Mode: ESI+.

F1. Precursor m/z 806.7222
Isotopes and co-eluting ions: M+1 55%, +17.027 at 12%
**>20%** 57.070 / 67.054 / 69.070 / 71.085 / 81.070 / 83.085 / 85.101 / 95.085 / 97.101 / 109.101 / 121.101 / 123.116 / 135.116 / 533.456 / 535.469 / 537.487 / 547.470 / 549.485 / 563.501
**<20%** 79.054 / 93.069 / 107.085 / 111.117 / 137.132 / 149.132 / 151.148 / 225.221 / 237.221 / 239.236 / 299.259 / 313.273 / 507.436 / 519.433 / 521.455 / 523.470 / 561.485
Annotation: Fragments: 535.469 C34H63O4+, 95.085 C7H11+, 81.070 C6H9+. [M+NH4]+ of TG 47:2, C50H92O6 (rule-based lipid annotation). Retention 24.7 min. CE 30.

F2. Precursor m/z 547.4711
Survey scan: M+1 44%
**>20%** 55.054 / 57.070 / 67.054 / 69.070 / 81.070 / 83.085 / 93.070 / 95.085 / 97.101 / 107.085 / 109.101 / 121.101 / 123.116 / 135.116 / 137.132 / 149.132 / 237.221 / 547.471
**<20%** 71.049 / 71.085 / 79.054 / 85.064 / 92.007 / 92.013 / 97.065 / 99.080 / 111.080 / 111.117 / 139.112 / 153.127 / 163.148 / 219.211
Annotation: Ion formula C35H63O4+; adduct and structure open. Class: Glycerolipids. Confidence 0.99. Retention 24.7 min. CE 30.

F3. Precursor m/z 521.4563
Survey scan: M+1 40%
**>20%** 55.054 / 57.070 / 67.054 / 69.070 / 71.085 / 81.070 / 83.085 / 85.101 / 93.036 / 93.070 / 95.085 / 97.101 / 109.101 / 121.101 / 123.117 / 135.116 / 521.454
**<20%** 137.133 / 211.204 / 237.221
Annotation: Ion formula C33H61O4+; adduct and structure open. Class: Glycerolipids. Confidence 0.99. Retention 24.7 min. CE 30.

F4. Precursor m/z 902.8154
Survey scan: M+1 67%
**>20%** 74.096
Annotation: Ion formula C57H108NO6+; adduct and structure open. Confidence 0.98. Retention 24.7 min. CE 30.

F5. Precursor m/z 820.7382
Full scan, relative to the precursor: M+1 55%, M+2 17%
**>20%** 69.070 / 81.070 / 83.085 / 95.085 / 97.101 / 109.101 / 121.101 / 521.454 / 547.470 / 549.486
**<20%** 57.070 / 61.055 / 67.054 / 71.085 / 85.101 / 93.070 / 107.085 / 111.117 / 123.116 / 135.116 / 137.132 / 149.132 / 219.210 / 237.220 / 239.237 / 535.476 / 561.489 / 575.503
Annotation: Main product ions: 549.486 C35H65O4+, 547.470 C35H63O4+, 95.085 C7H11+, 81.070 C6H9+. Lipid: TG 48:2 (C51H94O6, [M+NH4]+). Retention 24.7 min. CE 30.

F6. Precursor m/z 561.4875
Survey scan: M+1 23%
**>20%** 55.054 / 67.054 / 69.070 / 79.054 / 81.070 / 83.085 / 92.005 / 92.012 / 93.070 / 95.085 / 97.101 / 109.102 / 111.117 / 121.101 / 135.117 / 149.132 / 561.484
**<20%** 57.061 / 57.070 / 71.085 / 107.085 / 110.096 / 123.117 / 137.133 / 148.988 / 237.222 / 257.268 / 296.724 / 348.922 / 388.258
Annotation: Assigned ions: 95.085 C7H11+, 81.070 C6H9+, 69.070 C5H9+. Ion formula C36H65O4+; adduct and structure open. Confidence 1.00. Retention 24.7 min. CE 30.
Structure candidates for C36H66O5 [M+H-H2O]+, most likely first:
4% CCCCCCC(O)CC=CCCCCCCCC(=O)OC(=O)CCCCCCCC=CCC(O)CCCCCC
4% CCCCCC=CCC(CCCCCCCCC(=O)O)OC(CC=CCCCCC)CCCCCCCCC(=O)O
4% CCCCCCC(CC=CCCCCCCCC(=O)O)OC(CC=CCCCCCCCC(=O)O)CCCCCC
3% CCCCCCC(O)CC=CCCCCCCCC(=O)OC(CC=CCCCCCCCC(=O)O)CCCCCC
85% something else

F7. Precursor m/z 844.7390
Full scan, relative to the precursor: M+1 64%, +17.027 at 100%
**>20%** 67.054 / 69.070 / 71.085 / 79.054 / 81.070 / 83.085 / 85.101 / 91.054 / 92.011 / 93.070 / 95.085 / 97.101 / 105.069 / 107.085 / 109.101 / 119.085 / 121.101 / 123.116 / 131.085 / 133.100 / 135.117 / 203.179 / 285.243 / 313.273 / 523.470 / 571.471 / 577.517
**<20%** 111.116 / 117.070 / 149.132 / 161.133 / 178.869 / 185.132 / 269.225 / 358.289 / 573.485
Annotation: Assigned ions: 523.470 C33H63O4+, 109.101 C8H13+, 95.085 C7H11+, 81.070 C6H9+, 71.085 C5H11+, 67.054 C5H7+. C53H98NO6+; most likely C53H94O6 as [M+NH4]+. No structure assigned. Class: Glycerolipids. Confidence 0.97. Retention 24.7 min. CE 30.

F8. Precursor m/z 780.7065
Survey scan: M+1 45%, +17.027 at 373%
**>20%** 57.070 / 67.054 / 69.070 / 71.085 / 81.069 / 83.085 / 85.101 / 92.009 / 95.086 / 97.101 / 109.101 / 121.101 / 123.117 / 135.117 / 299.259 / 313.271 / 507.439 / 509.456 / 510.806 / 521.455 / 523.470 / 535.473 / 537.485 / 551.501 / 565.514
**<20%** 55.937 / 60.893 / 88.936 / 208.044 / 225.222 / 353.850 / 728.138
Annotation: Fragment formulas: 537.485 C34H65O4+, 521.455 C33H61O4+, 507.439 C32H59O4+, 95.086 C7H11+, 71.085 C5H11+, 57.070 C4H9+. Ion formula C48H94NO6+; adduct and structure open. Class: Glycerolipids. Confidence 1.00. Retention 24.8 min. CE 30.

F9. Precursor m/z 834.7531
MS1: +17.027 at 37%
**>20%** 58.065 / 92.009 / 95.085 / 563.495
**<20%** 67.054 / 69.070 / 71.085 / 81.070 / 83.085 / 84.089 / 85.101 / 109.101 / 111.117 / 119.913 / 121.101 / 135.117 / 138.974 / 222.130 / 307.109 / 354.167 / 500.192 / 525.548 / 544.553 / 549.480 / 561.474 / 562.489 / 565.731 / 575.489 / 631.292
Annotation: Main product ions: 109.101 C8H13+, 95.085 C7H11+, 83.085 C6H11+, 81.070 C6H9+. Ion formula C52H100NO6+; adduct and structure open. Class: Glycerolipids. Confidence 0.98. Retention 24.8 min. CE 30.

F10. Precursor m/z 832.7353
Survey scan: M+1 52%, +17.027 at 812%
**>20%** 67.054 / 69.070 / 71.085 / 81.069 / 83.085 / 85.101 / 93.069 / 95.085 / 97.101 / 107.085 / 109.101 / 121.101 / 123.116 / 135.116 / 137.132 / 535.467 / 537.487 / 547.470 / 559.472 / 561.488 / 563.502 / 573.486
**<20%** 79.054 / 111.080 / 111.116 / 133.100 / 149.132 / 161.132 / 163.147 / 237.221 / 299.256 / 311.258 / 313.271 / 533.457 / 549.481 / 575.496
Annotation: Fragments: 561.488 C36H65O4+, 95.085 C7H11+, 81.069 C6H9+, 67.054 C5H7+. Lipid: TG 49:3 (C52H94O6, [M+NH4]+). Sum composition; the individual chains are not resolved. Retention 24.8 min. CE 30.

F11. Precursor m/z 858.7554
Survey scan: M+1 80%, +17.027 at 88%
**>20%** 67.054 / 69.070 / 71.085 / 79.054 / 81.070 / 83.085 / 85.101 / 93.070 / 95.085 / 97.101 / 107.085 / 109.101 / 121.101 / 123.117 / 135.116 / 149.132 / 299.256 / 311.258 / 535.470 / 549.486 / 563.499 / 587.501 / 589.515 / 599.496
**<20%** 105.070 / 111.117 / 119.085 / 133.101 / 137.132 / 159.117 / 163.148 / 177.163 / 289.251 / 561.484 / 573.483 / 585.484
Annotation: Assigned ions: 95.085 C7H11+, 81.070 C6H9+. triacylglycerol; TG 51:4; C54H96O6; [M+NH4]+. Retention 24.8 min. CE 30.

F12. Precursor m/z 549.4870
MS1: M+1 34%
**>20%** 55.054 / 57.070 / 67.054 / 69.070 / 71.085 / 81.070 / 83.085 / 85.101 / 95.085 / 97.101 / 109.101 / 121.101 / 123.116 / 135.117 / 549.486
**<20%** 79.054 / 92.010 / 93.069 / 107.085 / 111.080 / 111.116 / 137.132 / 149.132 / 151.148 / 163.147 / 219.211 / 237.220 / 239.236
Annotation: Fragments: 95.085 C7H11+, 81.070 C6H9+. Ion formula C35H65O4+; adduct and structure open. Class: Glycerolipids. Confidence 1.00. Retention 24.8 min. CE 30.

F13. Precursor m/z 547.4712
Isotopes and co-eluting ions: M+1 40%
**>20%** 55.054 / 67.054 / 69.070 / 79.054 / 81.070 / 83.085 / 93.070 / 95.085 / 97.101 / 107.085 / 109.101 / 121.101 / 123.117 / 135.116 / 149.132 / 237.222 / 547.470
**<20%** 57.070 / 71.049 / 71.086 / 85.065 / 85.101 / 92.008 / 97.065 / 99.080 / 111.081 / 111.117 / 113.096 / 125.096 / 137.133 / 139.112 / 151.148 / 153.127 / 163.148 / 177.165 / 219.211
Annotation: Peaks explained: 95.085 C7H11+, 81.070 C6H9+. Ion formula C35H63O4+; adduct and structure open. Class: Glycerolipids. Confidence 0.99. Retention 24.8 min. CE 30.

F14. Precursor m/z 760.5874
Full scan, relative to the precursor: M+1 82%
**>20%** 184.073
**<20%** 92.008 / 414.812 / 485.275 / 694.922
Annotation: Level 3: PC 34:1 | C42H82NO8P | [M+H]+. Sum composition; the individual chains are not resolved. Retention 24.8 min. CE 30.

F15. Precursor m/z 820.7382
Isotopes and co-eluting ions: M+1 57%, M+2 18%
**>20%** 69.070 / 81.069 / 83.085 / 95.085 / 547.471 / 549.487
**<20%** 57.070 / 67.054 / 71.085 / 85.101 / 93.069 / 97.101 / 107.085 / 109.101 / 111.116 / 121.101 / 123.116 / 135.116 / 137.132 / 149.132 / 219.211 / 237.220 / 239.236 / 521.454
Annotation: Fragments: 549.487 C35H65O4+, 547.471 C35H63O4+, 95.085 C7H11+, 81.069 C6H9+. Lipid: TG 48:2 (C51H94O6, [M+NH4]+). Retention 24.8 min. CE 30.

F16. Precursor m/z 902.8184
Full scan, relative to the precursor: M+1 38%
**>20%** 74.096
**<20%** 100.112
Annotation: Ion formula C57H108NO6+; adduct and structure open. Class: Glycerolipids. Confidence 0.98. Retention 24.8 min. CE 30.

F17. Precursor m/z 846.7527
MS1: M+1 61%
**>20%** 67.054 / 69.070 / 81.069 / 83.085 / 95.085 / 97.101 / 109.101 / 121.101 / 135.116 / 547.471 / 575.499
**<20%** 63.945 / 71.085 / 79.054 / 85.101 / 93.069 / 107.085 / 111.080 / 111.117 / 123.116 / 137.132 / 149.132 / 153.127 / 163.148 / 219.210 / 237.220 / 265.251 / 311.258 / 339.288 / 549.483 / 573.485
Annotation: Fragments: 547.471 C35H63O4+, 95.085 C7H11+, 81.069 C6H9+. Lipid: TG 50:3 (C53H96O6, [M+NH4]+). Only the total of carbons and double bonds is known. Retention 24.8 min. CE 30.

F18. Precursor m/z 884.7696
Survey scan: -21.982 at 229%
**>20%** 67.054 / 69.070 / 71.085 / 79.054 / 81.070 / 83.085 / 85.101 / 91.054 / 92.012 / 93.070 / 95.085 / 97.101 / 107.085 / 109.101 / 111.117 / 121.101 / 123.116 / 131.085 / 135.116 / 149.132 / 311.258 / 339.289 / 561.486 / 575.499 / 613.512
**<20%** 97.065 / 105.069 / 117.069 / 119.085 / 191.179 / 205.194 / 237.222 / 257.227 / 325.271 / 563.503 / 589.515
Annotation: Assigned ions: 561.486 C36H65O4+, 135.116 C10H15+, 121.101 C9H13+, 95.085 C7H11+, 81.070 C6H9+, 67.054 C5H7+. Ion formula C56H102NO6+; adduct and structure open. Class: Glycerolipids. Confidence 0.99. Retention 24.9 min. CE 30.

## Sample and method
Sample origin: Mus musculus
Acquired on: Thermo Q Exactive Orbitrap
Preparation in this study: Modified Folch extraction (methanol/chloroform/water 5:5:2) with internal standards; UHPLC on Accucore C30 column, Q Exactive Orbitrap, positive mode, full MS 200-2000 m/z with data-dependent MS2.
Sample: treatment: even-chain fatty acid mix (FA 16:0, FA 16:1(9Z)); genotype: wild type; dose: 100 uM; material: differentiated adipocytes (cultured cells); time: 96 h; strain: 3T3-L1
Title: Quantifying acyl-chain diversity in isobaric compound lipids containing monomethyl branched-chain fatty acids
